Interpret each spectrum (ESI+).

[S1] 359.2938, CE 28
weak [below 10%] | 67.0545 [C5H7+],69.0702 [C5H9+],83.0856 [C6H11+],86.0602,93.0699 [C7H9+],133.1009 [C10H13+],136.1199,147.1163 [C11H15+],153.0903 [C9H13O2+],161.1324 [C12H17+],167.1064 [C10H15O2+],175.1480 [C13H19+],177.1271 [C12H17O+],181.1218 [C11H17O2+],189.1634 [C14H21+],203.1795 [C15H23+],209.1532 [C13H21O2+],235.1686 [C15H23O2+],263.1996 [C17H27O2+ (loss of C7H12)],323.2724 [C24H35+ (loss of 2 H2O)],341.2831 [C24H37O+ (loss of H2O)]
medium [10-50%] | 81.0700 [C6H9+],95.0856 [C7H11+],107.0855 [C8H11+],109.1011 [C8H13+],121.1010 [C9H13+],123.1167 [C9H15+],135.1166 [C10H15+],149.1322 [C11H17+],163.1478 [C12H19+],177.1633 [C13H21+],195.1376 [C12H19O2+],249.1843 [C16H25O2+],340.1800
strong [above 50% of base peak] | 359.2934 [C24H39O2+ (precursor)]
Annotation: [M+H-H2O]+, C24H40O3, C12CCC3C(CCC4(C)C(C(C)CCC(=O)O)CCC34)C1(C)CCC(O)C2, Lithocholic acid [level 2]. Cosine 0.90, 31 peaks.

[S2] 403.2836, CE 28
weak [below 10%] | 81.0701 [C6H9+],95.0855 [C7H11+],150.0992,189.0906 [C12H13O2+],367.2592
medium [10-50%] | 191.1061 [C12H15O2+],205.1217 [C13H17O2+],385.2719,403.2794 [C25H39O4+ (precursor)]
strong [above 50% of base peak] | 149.0959 [C10H13O+],151.0751 [C9H11O2+],177.0906 [C11H13O2+]
Annotation: Ion formula C25H39O4+; adduct and structure open. Class: Prenol lipids.

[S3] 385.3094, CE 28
medium [10-50%] | 81.0701 [C6H9+],95.0856 [C7H11+],109.1013 [C8H13+],121.1010 [C9H13+],123.1165 [C9H15+],135.1165 [C10H15+],149.1323 [C11H17+],189.1634 [C14H21+]
strong [above 50% of base peak] | 385.3087 [C26H41O2+ (precursor)]
Annotation: Ion formula C26H41O2+; adduct and structure open.

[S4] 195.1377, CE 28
medium [10-50%] | 81.0701 [C6H9+],93.0699 [C7H9+],95.0855 [C7H11+],107.0854 [C8H11+ (loss of C4H8O2)],133.1008 [C10H13+ (loss of C2H6O2)],135.0437,136.1198,149.1324 [C11H17+ (loss of CH2O2)],159.1166 [C12H15+ (loss of 2 H2O)],177.1270 [C12H17O+ (loss of H2O)],195.1373 [C12H19O2+ (precursor)]
strong [above 50% of base peak] | 135.1166 [C10H15+ (loss of C2H4O2)]
Annotation: Ion formula C12H19O2+; adduct and structure open. Class: Lactones. Possibly an in-source product of S1.

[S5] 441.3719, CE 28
medium [10-50%] | 81.0700 [C6H9+],107.0855 [C8H11+],111.0805 [C7H11O+],119.0855 [C9H11+],121.1010 [C9H13+],123.1167 [C9H15+],133.1010 [C10H13+],135.1166 [C10H15+],139.1117 [C9H15O+],147.1168 [C11H15+],149.1323 [C11H17+],159.1166 [C12H15+],161.1321 [C12H17+],163.1478 [C12H19+],165.0907 [C10H13O2+],175.1477 [C13H19+],177.1632 [C13H21+],189.1632 [C14H21+],191.1790 [C14H23+],195.1741 [C13H23O+],201.1633 [C15H21+],203.1791 [C15H23+],215.1790 [C16H23+],217.1945 [C16H25+],229.1943 [C17H25+],233.1892 [C16H25O+],247.2049 [C17H27O+],424.3654
strong [above 50% of base peak] | 95.0856 [C7H11+],109.1012 [C8H13+],423.3614 [C30H47O+ (loss of H2O)],441.3733 [C30H49O2+ (precursor)]
Annotation: Ion formula C30H49O2+; adduct and structure open.

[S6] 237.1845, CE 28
medium [10-50%] | 81.0701 [C6H9+],107.0855 [C8H11+],167.1065 [C10H15O2+ (loss of C5H10)],175.1481 [C13H19+ (loss of C2H6O2)],181.1221 [C11H17O2+ (loss of C4H8)]
strong [above 50% of base peak] | 95.0856 [C7H11+],109.1011 [C8H13+],121.1011 [C9H13+],123.1166 [C9H15+],177.1633 [C13H21+ (loss of C2H4O2)],201.1632 [C15H21+ (loss of 2 H2O)],219.1736 [C15H23O+ (loss of H2O)],237.1846 [C15H25O2+ (precursor)]
Annotation: Ion formula C15H25O2+; adduct and structure open.

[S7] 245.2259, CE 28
weak [below 10%] | 69.0702 [C5H9+],133.1011 [C10H13+],147.1165 [C11H15+ (loss of C7H14)]
medium [10-50%] | 67.0546 [C5H7+],81.0701 [C6H9+],93.0700 [C7H9+],107.0856 [C8H11+],109.1012 [C8H13+],121.1010 [C9H13+],123.1167 [C9H15+],136.1198,150.1355,161.1324 [C12H17+ (loss of C6H12)],163.1477 [C12H19+ (loss of C6H10)],175.1478 [C13H19+ (loss of C5H10)],189.1632 [C14H21+ (loss of C4H8)],227.1788
strong [above 50% of base peak] | 95.0856 [C7H11+],135.1166 [C10H15+],149.1322 [C11H17+ (loss of C7H12)],245.2258 [C18H29+ (precursor)]
Annotation: Ion formula C18H29+; adduct and structure open. May be an in-source fragment.

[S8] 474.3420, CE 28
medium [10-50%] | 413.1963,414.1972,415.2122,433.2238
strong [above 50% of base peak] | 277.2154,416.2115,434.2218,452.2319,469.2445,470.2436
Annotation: Not annotated.

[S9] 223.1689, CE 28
medium [10-50%] | 81.0701 [C6H9+],93.0699 [C7H9+],107.0856 [C8H11+],121.1010 [C9H13+],131.0851,145.1010 [C11H13+ (loss of C3H10O2)],155.9742,161.1320 [C12H17+ (loss of C2H6O2)],167.1065 [C10H15O2+ (loss of C4H8)],177.9559,200.9719,223.1688 [C14H23O2+ (precursor)]
strong [above 50% of base peak] | 95.0856 [C7H11+],109.1012 [C8H13+],163.1479 [C12H19+ (loss of C2H4O2)],187.1478 [C14H19+ (loss of 2 H2O)],205.1582 [C14H21O+ (loss of H2O)]
Annotation: Ion formula C14H23O2+; adduct and structure open.

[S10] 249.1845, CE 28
weak [below 10%] | 149.1319 [C11H17+],153.0901 [C9H13O2+ (loss of C7H12)]
medium [10-50%] | 81.0701 [C6H9+],93.0699 [C7H9+],95.0856 [C7H11+],107.0855 [C8H11+],109.1012 [C8H13+],121.1010 [C9H13+],133.1008 [C10H13+],189.1633 [C14H21+ (loss of C2H4O2)],213.1634 [C16H21+ (loss of 2 H2O)],231.1738 [C16H23O+ (loss of H2O)]
strong [above 50% of base peak] | 135.1166 [C10H15+],249.1843 [C16H25O2+ (precursor)]
Annotation: Ion formula C16H25O2+; adduct and structure open.

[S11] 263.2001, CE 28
weak [below 10%] | 69.0702 [C5H9+],119.0852 [C9H11+],153.0908 [C9H13O2+],163.1479 [C12H19+],167.1064 [C10H15O2+ (loss of C7H12)],207.1377 [C13H19O2+ (loss of C4H8)]
medium [10-50%] | 67.0545 [C5H7+],81.0701 [C6H9+],93.0699 [C7H9+],95.0856 [C7H11+],107.0855 [C8H11+],109.1012 [C8H13+],121.1011 [C9H13+],123.1168 [C9H15+],133.1009 [C10H13+],135.1166 [C10H15+],147.1165 [C11H15+],203.1789 [C15H23+ (loss of C2H4O2)],227.1787 [C17H23+ (loss of 2 H2O)],245.1894 [C17H25O+ (loss of H2O)],245.2257
strong [above 50% of base peak] | 149.1322 [C11H17+],263.1999 [C17H27O2+ (precursor)]
Annotation: Ion formula C17H27O2+; adduct and structure open.

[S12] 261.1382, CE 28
weak [below 10%] | 91.0539 [C7H7+],131.0683,143.0728,237.1663,259.1223
medium [10-50%] | 217.1402,245.1066 [C17H13N2+ (loss of CH4)]
strong [above 50% of base peak] | 130.0649 [C9H8N+]
Annotation: Ion C18H17N2+, likely [M+H]+ of C18H16N2; structure open.
Possible structures for C18H16N2 [M+H]+ (probability): C(=Cc1ccccc1)C=NN=CC=Cc1ccccc1, p=22%; 1-methyl-3-(1-methylindol-3-yl)indole, Cn1cc(-c2cn(C)c3ccccc23)c2ccccc21, p=5%; not listed, p=73%

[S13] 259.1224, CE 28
weak [below 10%] | 91.0538 [C7H7+],122.9246,143.0729 [C10H9N+•],237.1665,244.0988 [C17H12N2+•]
medium [10-50%] | 130.0650 [C9H8N+],217.1402,245.1068 [C17H13N2+ (loss of CH2)]
strong [above 50% of base peak] | 259.1224 [C18H15N2+ (precursor)]
Annotation: Best ion formula, uncertain: C18H15N2+.

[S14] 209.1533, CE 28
weak [below 10%] | 67.0545 [C5H7+],96.0887,121.1010 [C9H13+ (loss of C4H8O2)],131.0852 [C10H11+ (loss of C3H10O2)],150.1355
medium [10-50%] | 81.0701 [C6H9+],93.0699 [C7H9+],107.0855 [C8H11+],109.1012 [C8H13+],135.0803 [C9H11O+ (loss of C4H10O)],147.1165 [C11H15+ (loss of C2H6O2)],153.0909 [C9H13O2+ (loss of C4H8)],163.1479 [C12H19+ (loss of CH2O2)],173.1322 [C13H17+ (loss of 2 H2O)],209.1531 [C13H21O2+ (precursor)]
strong [above 50% of base peak] | 95.0856 [C7H11+],149.1322 [C11H17+ (loss of C2H4O2)],191.1425 [C13H19O+ (loss of H2O)]
Annotation: Ion formula C13H21O2+; adduct and structure open.

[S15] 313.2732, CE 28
weak [below 10%] | 55.0546 [C4H7+],57.0339 [C3H5O+],67.0545 [C5H7+],69.0702 [C5H9+],81.0701 [C6H9+],83.0857 [C6H11+],89.0596,97.1013 [C7H13+],109.1011 [C8H13+],123.1167 [C9H15+],239.2357,257.2468 [C16H33O2+ (loss of C3H4O)],299.2571 [C18H35O3+ (loss of CH2)]
medium [10-50%] | 57.0703 [C4H9+],71.0858 [C5H11+],85.1013 [C6H13+],95.0856 [C7H11+],179.0335
strong [above 50% of base peak] | 313.2728 [C19H37O3+ (precursor)]
Annotation: Ion formula C19H37O3+; adduct and structure open.

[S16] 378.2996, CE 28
weak [below 10%] | 108.0525,360.2898 [C23H38NO2+ (loss of H2O)]
medium [10-50%] | 133.0646 [C9H9O+]
strong [above 50% of base peak] | 107.0491 [C7H7O+],168.1016 [C9H14NO2+],378.2993 [C23H40NO3+ (precursor)]
Annotation: Ion formula C23H40NO3+; adduct and structure open. Class: Benzene and substituted derivatives.

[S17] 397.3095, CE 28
medium [10-50%] | 69.0702 [C5H9+],81.0701 [C6H9+],109.1011 [C8H13+],161.1319 [C12H17+],215.1792 [C16H23+],253.1945 [C19H25+],283.2418 [C21H31+],338.1641,379.2994 [C27H39O+ (loss of H2O)]
strong [above 50% of base peak] | 397.3081 [C27H41O2+ (precursor)]
Annotation: Ion formula C27H41O2+; adduct and structure open. May be an in-source fragment.

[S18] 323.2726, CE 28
weak [below 10%] | 62.0604,81.0701 [C6H9+],95.0856 [C7H11+],107.0855 [C8H11+],109.1012 [C8H13+],121.1011 [C9H13+],135.1166 [C10H15+],145.1008 [C11H13+],147.1166 [C11H15+],159.1166 [C12H15+],161.1323 [C12H17+],173.1319 [C13H17+],187.1478 [C14H19+],199.1482 [C15H19+],201.1633 [C15H21+],215.1788 [C16H23+],227.1788 [C17H23+ (loss of C7H12)],241.1937,267.2095
medium [10-50%] | 213.1631 [C16H21+]
strong [above 50% of base peak] | 323.2725 [C24H35+ (precursor)]
Annotation: Ion formula C24H35+; adduct and structure open.
